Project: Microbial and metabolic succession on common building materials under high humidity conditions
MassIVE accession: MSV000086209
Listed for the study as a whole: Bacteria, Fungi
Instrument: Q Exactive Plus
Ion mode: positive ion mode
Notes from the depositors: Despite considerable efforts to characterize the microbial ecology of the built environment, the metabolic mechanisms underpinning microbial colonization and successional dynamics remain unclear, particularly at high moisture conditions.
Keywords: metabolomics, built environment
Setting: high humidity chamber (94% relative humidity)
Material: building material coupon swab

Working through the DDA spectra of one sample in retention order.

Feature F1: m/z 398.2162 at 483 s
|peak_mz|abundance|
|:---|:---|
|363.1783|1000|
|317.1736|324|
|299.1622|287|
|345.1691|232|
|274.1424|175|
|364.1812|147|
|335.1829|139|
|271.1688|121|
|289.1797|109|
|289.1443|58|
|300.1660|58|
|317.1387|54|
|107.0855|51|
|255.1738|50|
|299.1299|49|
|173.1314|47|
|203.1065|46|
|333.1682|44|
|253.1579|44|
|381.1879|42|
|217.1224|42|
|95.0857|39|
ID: Likely formula C20H28O7 ([M+NH4]+, ion C20H32NO7+). Estimated probability 0.96.
Fragment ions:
  363.1783 = C20H27O6+ loss of H2O + NH3
  345.1691 = C20H25O5+ loss of 2 H2O + NH3
  333.1682 = C19H25O5+ loss of CH7NO2
  317.1736 = C19H25O4+ loss of CH7NO3
  317.1387 = C18H21O5+ loss of C2H11NO2
  289.1797 = C18H25O3+
  289.1443 = C17H21O4+
  271.1688 = C18H23O2+
  255.1738 = C18H23O+
  253.1579 = C18H21O+
  217.1224 = C14H17O2+
  203.1065 = C13H15O2+
  173.1314 = C13H17+
  107.0855 = C8H11+

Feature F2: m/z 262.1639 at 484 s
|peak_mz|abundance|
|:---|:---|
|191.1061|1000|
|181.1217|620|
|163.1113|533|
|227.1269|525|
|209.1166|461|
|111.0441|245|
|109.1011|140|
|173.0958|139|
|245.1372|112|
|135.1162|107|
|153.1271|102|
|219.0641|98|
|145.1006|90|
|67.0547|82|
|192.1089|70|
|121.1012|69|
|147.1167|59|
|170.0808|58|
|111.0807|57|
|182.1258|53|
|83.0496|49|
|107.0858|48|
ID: Likely formula C12H20O5 ([M+NH4]+, ion C12H24NO5+). Estimated probability 0.98.
Possible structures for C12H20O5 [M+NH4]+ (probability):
  4-Oxododecanedioic acid, O=C(O)CCCCCCCC(=O)CCC(=O)O (30%)
  6-Oxododecanedioic acid, O=C(O)CCCCCC(=O)CCCCC(=O)O (4%)
  other (66%)
Fragment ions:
  245.1372 = C12H21O5+ loss of NH3
  227.1269 = C12H19O4+ loss of H2O + NH3
  209.1166 = C12H17O3+ loss of 2 H2O + NH3
  191.1061 = C12H15O2+ loss of H9NO3
  181.1217 = C11H17O2+ loss of CH7NO3
  173.0958 = C12H13O+ loss of H11NO4
  163.1113 = C11H15O+ loss of CH9NO4
  153.1271 = C10H17O+
  147.1167 = C11H15+
  145.1006 = C11H13+
  135.1162 = C10H15+
  121.1012 = C9H13+
  111.0807 = C7H11O+
  111.0441 = C6H7O2+
  109.1011 = C8H13+
  107.0858 = C8H11+
  83.0496 = C5H7O+
  67.0547 = C5H7+

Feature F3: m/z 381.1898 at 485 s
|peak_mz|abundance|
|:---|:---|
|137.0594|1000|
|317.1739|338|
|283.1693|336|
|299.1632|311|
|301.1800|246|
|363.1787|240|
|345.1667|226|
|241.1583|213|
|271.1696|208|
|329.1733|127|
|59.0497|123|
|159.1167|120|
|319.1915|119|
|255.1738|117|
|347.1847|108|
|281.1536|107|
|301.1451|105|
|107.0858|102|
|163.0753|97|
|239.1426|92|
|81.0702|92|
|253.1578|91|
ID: Likely formula C20H28O7 ([M+H]+, ion C20H29O7+). Estimated probability 0.88.
Fragment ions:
  363.1787 = C20H27O6+ loss of H2O
  319.1915 = C19H27O4+ loss of CH2O3
  317.1739 = C19H25O4+ loss of CH2O2 + H2O
  301.1800 = C19H25O3+ loss of CH4O4
  299.1632 = C19H23O3+ loss of CH6O4
  283.1693 = C19H23O2+ loss of CH6O5
  281.1536 = C19H21O2+
  271.1696 = C18H23O2+
  255.1738 = C18H23O+
  253.1578 = C18H21O+
  241.1583 = C17H21O+
  239.1426 = C17H19O+
  163.0753 = C10H11O2+
  159.1167 = C12H15+
  137.0594 = C8H9O2+
  107.0858 = C8H11+
  81.0702 = C6H9+
  59.0497 = C3H7O+

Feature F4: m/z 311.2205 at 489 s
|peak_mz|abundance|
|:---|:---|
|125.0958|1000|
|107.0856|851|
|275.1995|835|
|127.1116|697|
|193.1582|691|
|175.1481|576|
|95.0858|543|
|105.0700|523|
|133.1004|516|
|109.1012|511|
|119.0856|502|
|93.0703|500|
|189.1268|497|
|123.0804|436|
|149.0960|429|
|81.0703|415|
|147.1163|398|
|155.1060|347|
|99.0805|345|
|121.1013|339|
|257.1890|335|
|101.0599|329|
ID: The ion is C18H31O4+. Estimated probability 1.00.
Fragment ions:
  275.1995 = C18H27O2+ loss of 2 H2O
  257.1890 = C18H25O+ loss of 3 H2O
  193.1582 = C13H21O+
  175.1481 = C13H19+
  155.1060 = C9H15O2+
  149.0960 = C10H13O+
  147.1163 = C11H15+
  133.1004 = C10H13+
  127.1116 = C8H15O+
  125.0958 = C8H13O+
  123.0804 = C8H11O+
  121.1013 = C9H13+
  119.0856 = C9H11+
  109.1012 = C8H13+
  107.0856 = C8H11+
  105.0700 = C8H9+
  101.0599 = C5H9O2+
  99.0805 = C6H11O+
  95.0858 = C7H11+
  93.0703 = C7H9+
  81.0703 = C6H9+

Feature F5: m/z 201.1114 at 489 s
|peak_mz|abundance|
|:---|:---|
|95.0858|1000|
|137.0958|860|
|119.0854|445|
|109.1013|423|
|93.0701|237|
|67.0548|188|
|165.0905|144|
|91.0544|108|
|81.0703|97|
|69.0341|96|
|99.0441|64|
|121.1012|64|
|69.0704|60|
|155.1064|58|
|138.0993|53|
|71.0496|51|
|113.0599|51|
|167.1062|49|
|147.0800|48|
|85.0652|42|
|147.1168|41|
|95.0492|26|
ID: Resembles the [M+H]+ spectrum of Azelaic acid (O=C(O)CCCCCCCC(=O)O, m/z 189.1121); the precursor differs by +C. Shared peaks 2, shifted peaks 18. Likely C10H16O4, observed as [M+H]+. The formula is firmer than the structure.
Fragment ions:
  165.0905 = C10H13O2+ loss of 2 H2O
  155.1064 = C9H15O2+ loss of CH2O2
  147.0800 = C10H11O+ loss of 3 H2O
  137.0958 = C9H13O+ loss of CH2O2 + H2O
  121.1012 = C9H13+ loss of CH4O4
  119.0854 = C9H11+ loss of CH6O4
  109.1013 = C8H13+ loss of C2H4O4
  99.0441 = C5H7O2+
  95.0858 = C7H11+
  95.0492 = C6H7O+
  93.0701 = C7H9+
  91.0544 = C7H7+
  85.0652 = C5H9O+
  81.0703 = C6H9+
  71.0496 = C4H7O+
  69.0704 = C5H9+
  69.0341 = C4H5O+
  67.0548 = C5H7+

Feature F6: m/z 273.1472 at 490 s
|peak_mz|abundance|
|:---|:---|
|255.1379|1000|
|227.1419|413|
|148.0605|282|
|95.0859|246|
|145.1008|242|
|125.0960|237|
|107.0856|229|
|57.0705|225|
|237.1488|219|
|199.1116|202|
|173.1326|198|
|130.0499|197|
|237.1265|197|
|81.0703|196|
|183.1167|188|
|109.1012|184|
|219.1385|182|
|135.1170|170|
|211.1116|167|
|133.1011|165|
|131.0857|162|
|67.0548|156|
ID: The ion is C17H21O3+. Estimated probability 1.00.
Fragment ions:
  255.1379 = C17H19O2+ loss of H2O
  237.1265 = C17H17O+ loss of 2 H2O
  227.1419 = C16H19O+ loss of CH2O2
  219.1385 = C14H19O2+ loss of C3H2O
  211.1116 = C15H15O+ loss of C2H6O2
  199.1116 = C14H15O+ loss of C3H6O2
  183.1167 = C14H15+ loss of C3H6O3
  173.1326 = C13H17+
  145.1008 = C11H13+
  135.1170 = C10H15+
  133.1011 = C10H13+
  131.0857 = C10H11+
  125.0960 = C8H13O+
  109.1012 = C8H13+
  107.0856 = C8H11+
  95.0859 = C7H11+
  81.0703 = C6H9+
  67.0548 = C5H7+
  57.0705 = C4H9+

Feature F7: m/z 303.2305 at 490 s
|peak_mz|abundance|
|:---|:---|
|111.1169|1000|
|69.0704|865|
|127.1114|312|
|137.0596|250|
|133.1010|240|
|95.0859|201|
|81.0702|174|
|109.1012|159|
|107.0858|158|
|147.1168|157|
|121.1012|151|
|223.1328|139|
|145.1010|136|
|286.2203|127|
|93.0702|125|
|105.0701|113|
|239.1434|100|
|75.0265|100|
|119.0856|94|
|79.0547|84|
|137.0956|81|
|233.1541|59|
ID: The ion is C20H31O2+. Estimated probability 1.00.
Possible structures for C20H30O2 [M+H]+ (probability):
  (5xi,9xi,13alpha)-Pimara-7,15-dien-18-oic acid, C=CC1(C)CCC2C(=CCC3C(C)(C(=O)O)CCCC23C)C1 (16%)
  other (84%)
Fragment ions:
  233.1541 = C15H21O2+ loss of C5H10
  147.1168 = C11H15+
  145.1010 = C11H13+
  137.0956 = C9H13O+
  137.0596 = C8H9O2+
  133.1010 = C10H13+
  127.1114 = C8H15O+
  121.1012 = C9H13+
  119.0856 = C9H11+
  111.1169 = C8H15+
  109.1012 = C8H13+
  107.0858 = C8H11+
  105.0701 = C8H9+
  95.0859 = C7H11+
  93.0702 = C7H9+
  81.0702 = C6H9+
  79.0547 = C6H7+
  69.0704 = C5H9+

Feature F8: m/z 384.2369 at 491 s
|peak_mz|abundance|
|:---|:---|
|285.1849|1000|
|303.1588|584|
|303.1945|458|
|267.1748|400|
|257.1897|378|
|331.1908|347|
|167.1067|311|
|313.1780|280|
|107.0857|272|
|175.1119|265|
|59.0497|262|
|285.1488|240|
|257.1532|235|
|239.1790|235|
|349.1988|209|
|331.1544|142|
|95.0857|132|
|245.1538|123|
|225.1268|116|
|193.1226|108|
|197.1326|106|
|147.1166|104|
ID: Likely formula C20H30O6 ([M+NH4]+, ion C20H34NO6+). Estimated probability 0.96.
Fragment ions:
  331.1908 = C20H27O4+ loss of 2 H2O + NH3
  313.1780 = C20H25O3+ loss of H9NO3
  303.1945 = C19H27O3+ loss of CH7NO3
  303.1588 = C18H23O4+ loss of C2H11NO2
  285.1849 = C19H25O2+ loss of CH9NO4
  285.1488 = C18H21O3+ loss of C2H13NO3
  267.1748 = C19H23O+
  257.1897 = C18H25O+
  257.1532 = C17H21O2+
  239.1790 = C18H23+
  197.1326 = C15H17+
  193.1226 = C12H17O2+
  175.1119 = C12H15O+
  167.1067 = C10H15O2+
  147.1166 = C11H15+
  107.0857 = C8H11+
  95.0857 = C7H11+
  59.0497 = C3H7O+

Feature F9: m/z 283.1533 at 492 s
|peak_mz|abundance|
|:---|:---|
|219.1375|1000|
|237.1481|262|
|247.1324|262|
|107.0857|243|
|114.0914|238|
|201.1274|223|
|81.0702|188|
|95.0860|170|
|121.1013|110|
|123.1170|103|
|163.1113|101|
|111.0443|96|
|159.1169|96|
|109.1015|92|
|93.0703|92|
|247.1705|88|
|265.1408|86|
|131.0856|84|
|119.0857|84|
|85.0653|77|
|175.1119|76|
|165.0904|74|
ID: Likely formula C15H22O5 ([M+H]+, ion C15H23O5+). Estimated probability 0.92.
Fragment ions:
  247.1324 = C15H19O3+ loss of 2 H2O
  237.1481 = C14H21O3+ loss of CH2O2
  219.1375 = C14H19O2+ loss of CH2O2 + H2O
  201.1274 = C14H17O+ loss of CH6O4
  175.1119 = C12H15O+
  165.0904 = C10H13O2+
  163.1113 = C11H15O+
  159.1169 = C12H15+
  131.0856 = C10H11+
  123.1170 = C9H15+
  121.1013 = C9H13+
  119.0857 = C9H11+
  111.0443 = C6H7O2+
  109.1015 = C8H13+
  107.0857 = C8H11+
  95.0860 = C7H11+
  93.0703 = C7H9+
  85.0653 = C5H9O+
  81.0702 = C6H9+

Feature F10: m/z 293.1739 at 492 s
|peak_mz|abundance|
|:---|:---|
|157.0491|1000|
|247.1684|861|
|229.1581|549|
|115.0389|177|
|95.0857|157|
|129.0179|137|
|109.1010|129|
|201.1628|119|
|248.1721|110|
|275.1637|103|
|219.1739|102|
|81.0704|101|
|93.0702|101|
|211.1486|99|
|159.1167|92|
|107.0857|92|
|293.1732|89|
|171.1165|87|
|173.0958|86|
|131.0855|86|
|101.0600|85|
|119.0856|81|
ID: Likely formula C17H24O4 ([M+H]+, ion C17H25O4+). Estimated probability 0.87.
Possible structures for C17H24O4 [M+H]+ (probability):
  Aquilarabietic acid K, CC1(C(=O)O)CCCC2(C)C3CCC(=O)CC3C(=O)CC12 (21%)
  CC1(C(=O)O)CCCC2(C)C1CCC13OC1C(=O)CCC23 (4%)
  other (75%)
Fragment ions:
  293.1732 = precursor
  275.1637 = C17H23O3+ loss of H2O
  247.1684 = C16H23O2+ loss of CH2O2
  229.1581 = C16H21O+ loss of CH2O2 + H2O
  219.1739 = C15H23O+ loss of C2H2O3
  211.1486 = C16H19+ loss of CH6O4
  201.1628 = C15H21+ loss of C2H4O4
  173.0958 = C12H13O+
  171.1165 = C13H15+
  159.1167 = C12H15+
  157.0491 = C7H9O4+
  131.0855 = C10H11+
  129.0179 = C5H5O4+
  119.0856 = C9H11+
  115.0389 = C5H7O3+
  109.1010 = C8H13+
  107.0857 = C8H11+
  101.0600 = C5H9O2+
  95.0857 = C7H11+
  93.0702 = C7H9+
  81.0704 = C6H9+

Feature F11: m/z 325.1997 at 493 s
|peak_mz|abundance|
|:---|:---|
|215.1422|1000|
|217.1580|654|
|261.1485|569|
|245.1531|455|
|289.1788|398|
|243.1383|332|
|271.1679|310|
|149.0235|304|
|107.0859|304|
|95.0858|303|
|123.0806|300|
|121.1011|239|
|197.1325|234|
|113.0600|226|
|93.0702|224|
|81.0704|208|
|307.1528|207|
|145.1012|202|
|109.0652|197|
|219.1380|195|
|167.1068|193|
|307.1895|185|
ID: The ion is C18H29O5+. Estimated probability 0.95.
Fragment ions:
  307.1895 = C18H27O4+ loss of H2O
  289.1788 = C18H25O3+ loss of 2 H2O
  271.1679 = C18H23O2+ loss of 3 H2O
  261.1485 = C16H21O3+ loss of C2H8O2
  245.1531 = C16H21O2+ loss of C2H8O3
  243.1383 = C16H19O2+ loss of C2H10O3
  219.1380 = C14H19O2+
  217.1580 = C15H21O+
  215.1422 = C15H19O+
  197.1325 = C15H17+
  167.1068 = C10H15O2+
  149.0235 = C8H5O3+
  145.1012 = C11H13+
  123.0806 = C8H11O+
  121.1011 = C9H13+
  113.0600 = C6H9O2+
  109.0652 = C7H9O+
  107.0859 = C8H11+
  95.0858 = C7H11+
  93.0702 = C7H9+
  81.0704 = C6H9+

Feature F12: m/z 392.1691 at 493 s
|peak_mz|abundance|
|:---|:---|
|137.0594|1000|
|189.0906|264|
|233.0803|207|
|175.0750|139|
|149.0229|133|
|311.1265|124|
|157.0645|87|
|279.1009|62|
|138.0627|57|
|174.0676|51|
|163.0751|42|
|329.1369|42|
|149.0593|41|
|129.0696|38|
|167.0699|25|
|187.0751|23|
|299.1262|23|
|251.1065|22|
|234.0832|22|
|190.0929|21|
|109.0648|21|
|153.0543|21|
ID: C20H22O7, [M+NH4]+: Nortrachelogenin or an isomer (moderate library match). COc1cc(CC2COC(=O)C2(O)Cc2ccc(O)c(OC)c2)ccc1O. Belongs to Lignans, neolignans and related compounds > Furanoid lignans.
Fragment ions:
  329.1369 = C19H21O5+ loss of CH5NO2
  311.1265 = C19H19O4+ loss of CH7NO3
  279.1009 = C18H15O3+
  251.1065 = C17H15O2+
  233.0803 = C13H13O4+
  189.0906 = C12H13O2+
  187.0751 = C12H11O2+
  175.0750 = C11H11O2+
  163.0751 = C10H11O2+
  157.0645 = C11H9O+
  149.0593 = C9H9O2+
  137.0594 = C8H9O2+
  129.0696 = C10H9+

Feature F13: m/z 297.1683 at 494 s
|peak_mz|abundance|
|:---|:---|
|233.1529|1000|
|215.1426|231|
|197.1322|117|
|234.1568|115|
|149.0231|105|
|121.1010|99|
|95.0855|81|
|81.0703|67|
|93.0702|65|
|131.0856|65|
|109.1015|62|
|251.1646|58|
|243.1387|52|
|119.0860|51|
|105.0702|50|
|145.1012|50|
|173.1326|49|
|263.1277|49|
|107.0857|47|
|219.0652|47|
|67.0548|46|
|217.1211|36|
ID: Likely formula C16H24O5 ([M+H]+, ion C16H25O5+). Estimated probability 0.91.
Fragment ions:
  263.1277 = C15H19O4+ loss of CH6O
  251.1646 = C15H23O3+ loss of CH2O2
  243.1387 = C16H19O2+ loss of 3 H2O
  233.1529 = C15H21O2+ loss of CH2O2 + H2O
  215.1426 = C15H19O+ loss of CH6O4
  197.1322 = C15H17+
  173.1326 = C13H17+
  149.0231 = C8H5O3+
  145.1012 = C11H13+
  131.0856 = C10H11+
  121.1010 = C9H13+
  119.0860 = C9H11+
  109.1015 = C8H13+
  107.0857 = C8H11+
  105.0702 = C8H9+
  95.0855 = C7H11+
  93.0702 = C7H9+
  81.0703 = C6H9+
  67.0548 = C5H7+

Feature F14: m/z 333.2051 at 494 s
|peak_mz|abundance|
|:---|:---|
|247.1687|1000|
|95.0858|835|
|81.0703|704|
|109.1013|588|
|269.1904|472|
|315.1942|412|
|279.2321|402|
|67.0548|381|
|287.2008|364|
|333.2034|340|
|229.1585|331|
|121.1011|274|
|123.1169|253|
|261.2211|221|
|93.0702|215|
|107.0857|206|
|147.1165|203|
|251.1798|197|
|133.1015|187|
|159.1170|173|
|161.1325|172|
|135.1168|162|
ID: The ion is C20H29O4+. Estimated probability 1.00.
Fragment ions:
  333.2034 = precursor
  315.1942 = C20H27O3+ loss of H2O
  287.2008 = C19H27O2+ loss of CH2O2
  269.1904 = C19H25O+ loss of CH2O2 + H2O
  261.2211 = C18H29O+ loss of C2O3
  251.1798 = C19H23+ loss of CH6O4
  247.1687 = C16H23O2+ loss of C4H6O2
  229.1585 = C16H21O+
  161.1325 = C12H17+
  159.1170 = C12H15+
  147.1165 = C11H15+
  135.1168 = C10H15+
  133.1015 = C10H13+
  123.1169 = C9H15+
  121.1011 = C9H13+
  109.1013 = C8H13+
  107.0857 = C8H11+
  95.0858 = C7H11+
  93.0702 = C7H9+
  81.0703 = C6H9+
  67.0548 = C5H7+

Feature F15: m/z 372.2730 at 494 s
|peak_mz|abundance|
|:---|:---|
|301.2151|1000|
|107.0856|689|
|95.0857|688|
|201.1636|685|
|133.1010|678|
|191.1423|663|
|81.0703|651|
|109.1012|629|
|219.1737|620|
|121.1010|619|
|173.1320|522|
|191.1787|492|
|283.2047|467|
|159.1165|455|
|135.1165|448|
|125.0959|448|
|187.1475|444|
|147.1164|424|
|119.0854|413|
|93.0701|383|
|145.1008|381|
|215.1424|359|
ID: Likely formula C20H34O5 ([M+NH4]+, ion C20H38NO5+). Likely class: Prenol lipids. Estimated probability 0.95.
Fragment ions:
  301.2151 = C20H29O2+ loss of H9NO3
  283.2047 = C20H27O+ loss of H11NO4
  201.1636 = C15H21+
  191.1787 = C14H23+
  191.1423 = C13H19O+
  187.1475 = C14H19+
  173.1320 = C13H17+
  159.1165 = C12H15+
  147.1164 = C11H15+
  145.1008 = C11H13+
  135.1165 = C10H15+
  133.1010 = C10H13+
  125.0959 = C8H13O+
  121.1010 = C9H13+
  119.0854 = C9H11+
  109.1012 = C8H13+
  107.0856 = C8H11+
  95.0857 = C7H11+
  93.0701 = C7H9+
  81.0703 = C6H9+

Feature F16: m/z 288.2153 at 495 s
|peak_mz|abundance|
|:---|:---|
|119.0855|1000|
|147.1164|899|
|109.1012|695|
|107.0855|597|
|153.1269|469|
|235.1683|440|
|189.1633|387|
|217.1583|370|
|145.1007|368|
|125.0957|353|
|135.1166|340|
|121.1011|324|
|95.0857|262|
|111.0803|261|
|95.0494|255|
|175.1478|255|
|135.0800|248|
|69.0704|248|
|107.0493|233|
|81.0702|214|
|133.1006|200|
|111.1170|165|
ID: Likely formula C15H26O4 ([M+NH4]+, ion C15H30NO4+). Likely class: Prenol lipids. Estimated probability 0.99.
Fragment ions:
  235.1683 = C15H23O2+ loss of 2 H2O + NH3
  217.1583 = C15H21O+ loss of H9NO3
  189.1633 = C14H21+ loss of CH9NO4
  175.1478 = C13H19+
  153.1269 = C10H17O+
  147.1164 = C11H15+
  145.1007 = C11H13+
  135.1166 = C10H15+
  135.0800 = C9H11O+
  133.1006 = C10H13+
  125.0957 = C8H13O+
  121.1011 = C9H13+
  119.0855 = C9H11+
  111.1170 = C8H15+
  111.0803 = C7H11O+
  109.1012 = C8H13+
  107.0855 = C8H11+
  107.0493 = C7H7O+
  95.0857 = C7H11+
  95.0494 = C6H7O+
  81.0702 = C6H9+
  69.0704 = C5H9+

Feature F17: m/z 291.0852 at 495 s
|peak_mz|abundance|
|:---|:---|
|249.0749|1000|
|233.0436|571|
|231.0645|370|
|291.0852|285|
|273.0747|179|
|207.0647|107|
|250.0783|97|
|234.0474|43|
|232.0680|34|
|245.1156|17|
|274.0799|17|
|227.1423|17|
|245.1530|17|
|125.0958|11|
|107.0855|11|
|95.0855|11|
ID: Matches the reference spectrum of Fonsecin. Formula C15H14O6, ion [M+H]+, structure O1c2cc3cc(O)cc(OC)c3c(O)c2C(=O)CC1(C)O. Class: Organoheterocyclic compounds > Naphthopyrans.
Fragment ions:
  291.0852 = precursor
  273.0747 = C15H13O5+ loss of H2O
  249.0749 = C13H13O5+ loss of C2H2O
  233.0436 = C12H9O5+ loss of C3H6O
  231.0645 = C13H11O4+ loss of C2H4O2
  207.0647 = C11H11O4+ loss of C4H4O2

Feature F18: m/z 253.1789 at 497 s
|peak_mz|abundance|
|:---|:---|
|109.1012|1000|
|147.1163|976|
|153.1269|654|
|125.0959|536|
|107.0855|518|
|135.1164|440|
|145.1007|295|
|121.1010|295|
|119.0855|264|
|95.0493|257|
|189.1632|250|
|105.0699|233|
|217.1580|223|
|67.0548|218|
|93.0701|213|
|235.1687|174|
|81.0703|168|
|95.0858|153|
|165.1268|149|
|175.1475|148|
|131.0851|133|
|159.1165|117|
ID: Level 3: related to the [M+H-H2O]+ ion of 5-hydroxyculmorin, CC1(C)C(O)CCC2(C)C3C(O)CC2(C)C(O)C31, with +O (+15.9949 Da). (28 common, 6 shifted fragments) That gives C15H25O3+. The scaffold is a hypothesis.
Fragment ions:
  235.1687 = C15H23O2+ loss of H2O
  217.1580 = C15H21O+ loss of 2 H2O
  175.1475 = C13H19+ loss of C2H6O3
  165.1268 = C11H17O+ loss of C4H8O2
  159.1165 = C12H15+ loss of C3H10O3
  153.1269 = C10H17O+
  147.1163 = C11H15+
  135.1164 = C10H15+
  131.0851 = C10H11+
  125.0959 = C8H13O+
  121.1010 = C9H13+
  119.0855 = C9H11+
  109.1012 = C8H13+
  107.0855 = C8H11+
  105.0699 = C8H9+
  95.0858 = C7H11+
  95.0493 = C6H7O+
  93.0701 = C7H9+
  81.0703 = C6H9+
  67.0548 = C5H7+

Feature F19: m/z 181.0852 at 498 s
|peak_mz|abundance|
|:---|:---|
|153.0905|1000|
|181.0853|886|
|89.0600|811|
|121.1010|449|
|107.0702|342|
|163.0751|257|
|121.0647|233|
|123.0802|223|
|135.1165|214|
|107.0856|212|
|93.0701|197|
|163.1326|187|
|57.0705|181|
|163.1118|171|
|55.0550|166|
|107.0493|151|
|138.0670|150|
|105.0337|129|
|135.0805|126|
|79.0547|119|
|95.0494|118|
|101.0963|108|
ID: The ion is C10H13O3+. Estimated probability 1.00.
Fragment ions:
  181.0853 = precursor
  163.0751 = C10H11O2+ loss of H2O
  153.0905 = C9H13O2+ loss of CO
  138.0670 = C8H10O2+•
  135.0805 = C9H11O+ loss of CH2O2
  123.0802 = C8H11O+ loss of C2H2O2
  121.0647 = C8H9O+ loss of C2H4O2
  107.0856 = C8H11+ loss of C2H2O3
  107.0493 = C7H7O+ loss of C3H6O2
  105.0337 = C7H5O+ loss of C3H8O2
  95.0494 = C6H7O+ loss of C4H6O2
  93.0701 = C7H9+ loss of C3H4O3
  89.0600 = C4H9O2+ loss of C6H4O
  79.0547 = C6H7+
  57.0705 = C4H9+
  55.0550 = C4H7+

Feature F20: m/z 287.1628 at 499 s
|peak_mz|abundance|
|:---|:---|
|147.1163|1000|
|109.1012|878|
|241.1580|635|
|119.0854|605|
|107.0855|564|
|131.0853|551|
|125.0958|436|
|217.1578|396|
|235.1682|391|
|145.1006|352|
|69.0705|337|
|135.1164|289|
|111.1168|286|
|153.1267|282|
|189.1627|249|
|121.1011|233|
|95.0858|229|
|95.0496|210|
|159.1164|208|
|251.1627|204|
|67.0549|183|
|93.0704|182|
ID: The ion is C18H23O3+. Estimated probability 1.00.
Fragment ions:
  241.1580 = C17H21O+ loss of CH2O2
  217.1578 = C15H21O+ loss of C3H2O2
  189.1627 = C14H21+ loss of C4H2O3
  159.1164 = C12H15+
  153.1267 = C10H17O+
  147.1163 = C11H15+
  145.1006 = C11H13+
  135.1164 = C10H15+
  131.0853 = C10H11+
  125.0958 = C8H13O+
  121.1011 = C9H13+
  119.0854 = C9H11+
  111.1168 = C8H15+
  109.1012 = C8H13+
  107.0855 = C8H11+
  95.0858 = C7H11+
  95.0496 = C6H7O+
  93.0704 = C7H9+
  69.0705 = C5H9+
  67.0549 = C5H7+

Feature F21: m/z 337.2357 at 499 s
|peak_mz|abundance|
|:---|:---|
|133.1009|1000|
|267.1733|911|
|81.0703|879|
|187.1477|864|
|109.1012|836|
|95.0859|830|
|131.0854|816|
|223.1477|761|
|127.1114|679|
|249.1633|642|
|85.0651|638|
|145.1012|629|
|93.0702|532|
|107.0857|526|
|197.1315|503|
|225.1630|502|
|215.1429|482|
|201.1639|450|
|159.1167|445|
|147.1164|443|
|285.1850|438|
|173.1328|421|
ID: Likely formula C20H32O4 ([M+H]+, ion C20H33O4+). Estimated probability 0.91.
Fragment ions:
  285.1850 = C19H25O2+ loss of CH8O2
  267.1733 = C19H23O+ loss of CH10O3
  249.1633 = C19H21+ loss of CH12O4
  225.1630 = C17H21+
  223.1477 = C17H19+
  201.1639 = C15H21+
  187.1477 = C14H19+
  173.1328 = C13H17+
  159.1167 = C12H15+
  147.1164 = C11H15+
  145.1012 = C11H13+
  133.1009 = C10H13+
  131.0854 = C10H11+
  127.1114 = C8H15O+
  109.1012 = C8H13+
  107.0857 = C8H11+
  95.0859 = C7H11+
  93.0702 = C7H9+
  85.0651 = C5H9O+
  81.0703 = C6H9+

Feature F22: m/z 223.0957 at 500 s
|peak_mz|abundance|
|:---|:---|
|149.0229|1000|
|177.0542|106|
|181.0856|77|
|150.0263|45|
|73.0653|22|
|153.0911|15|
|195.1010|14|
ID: The ion is C12H15O4+. Estimated probability 1.00.
Fragment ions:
  181.0856 = C10H13O3+ loss of C2H2O
  177.0542 = C10H9O3+ loss of C2H6O
  149.0229 = C8H5O3+ loss of C4H10O

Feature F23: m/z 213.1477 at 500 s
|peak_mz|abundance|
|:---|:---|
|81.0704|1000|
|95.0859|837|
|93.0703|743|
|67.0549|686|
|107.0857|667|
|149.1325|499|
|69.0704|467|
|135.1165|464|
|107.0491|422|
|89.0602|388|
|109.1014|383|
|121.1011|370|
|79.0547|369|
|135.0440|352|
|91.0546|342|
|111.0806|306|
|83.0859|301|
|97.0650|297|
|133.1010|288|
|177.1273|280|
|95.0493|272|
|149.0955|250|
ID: The ion is C12H21O3+. Estimated probability 1.00.
Fragment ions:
  177.1273 = C12H17O+ loss of 2 H2O
  149.1325 = C11H17+ loss of CH2O2 + H2O
  149.0955 = C10H13O+ loss of C2H8O2
  135.1165 = C10H15+ loss of C2H6O3
  133.1010 = C10H13+ loss of C2H8O3
  121.1011 = C9H13+ loss of C3H8O3
  111.0806 = C7H11O+
  109.1014 = C8H13+
  107.0857 = C8H11+
  107.0491 = C7H7O+
  97.0650 = C6H9O+
  95.0859 = C7H11+
  95.0493 = C6H7O+
  93.0703 = C7H9+
  91.0546 = C7H7+
  83.0859 = C6H11+
  81.0704 = C6H9+
  79.0547 = C6H7+
  69.0704 = C5H9+
  67.0549 = C5H7+

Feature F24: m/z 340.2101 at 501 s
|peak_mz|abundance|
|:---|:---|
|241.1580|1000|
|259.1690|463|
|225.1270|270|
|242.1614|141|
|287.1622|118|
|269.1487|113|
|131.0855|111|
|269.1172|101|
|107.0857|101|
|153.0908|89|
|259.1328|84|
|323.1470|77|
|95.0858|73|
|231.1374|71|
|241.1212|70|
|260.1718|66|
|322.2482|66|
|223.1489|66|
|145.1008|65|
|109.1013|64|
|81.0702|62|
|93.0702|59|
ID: Likely formula C18H26O5 ([M+NH4]+, ion C18H30NO5+). Estimated probability 0.97.
Fragment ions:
  259.1690 = C17H23O2+ loss of CH7NO3
  259.1328 = C16H19O3+ loss of C2H11NO2
  241.1580 = C17H21O+ loss of CH9NO4
  241.1212 = C16H17O2+ loss of C2H13NO3
  231.1374 = C15H19O2+
  225.1270 = C16H17O+
  223.1489 = C17H19+
  153.0908 = C9H13O2+
  145.1008 = C11H13+
  131.0855 = C10H11+
  109.1013 = C8H13+
  107.0857 = C8H11+
  95.0858 = C7H11+
  93.0702 = C7H9+
  81.0702 = C6H9+

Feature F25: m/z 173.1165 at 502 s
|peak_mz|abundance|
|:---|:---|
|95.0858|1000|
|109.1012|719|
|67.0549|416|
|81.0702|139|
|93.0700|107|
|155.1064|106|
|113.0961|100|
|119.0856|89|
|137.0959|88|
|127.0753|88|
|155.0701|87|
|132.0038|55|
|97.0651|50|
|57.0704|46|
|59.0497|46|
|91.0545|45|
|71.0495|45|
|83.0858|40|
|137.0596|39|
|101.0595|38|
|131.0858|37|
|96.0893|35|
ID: The ion is C9H17O3+. Estimated probability 1.00.
Fragment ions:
  155.1064 = C9H15O2+ loss of H2O
  137.0959 = C9H13O+ loss of 2 H2O
  127.0753 = C7H11O2+ loss of C2H6O
  119.0856 = C9H11+ loss of 3 H2O
  113.0961 = C7H13O+ loss of C2H4O2
  109.1012 = C8H13+ loss of CH2O2 + H2O
  97.0651 = C6H9O+ loss of C3H8O2
  95.0858 = C7H11+ loss of C2H6O3
  93.0700 = C7H9+ loss of C2H8O3
  91.0545 = C7H7+ loss of C2H10O3
  81.0702 = C6H9+ loss of C3H8O3
  71.0495 = C4H7O+
  67.0549 = C5H7+
  59.0497 = C3H7O+
  57.0704 = C4H9+
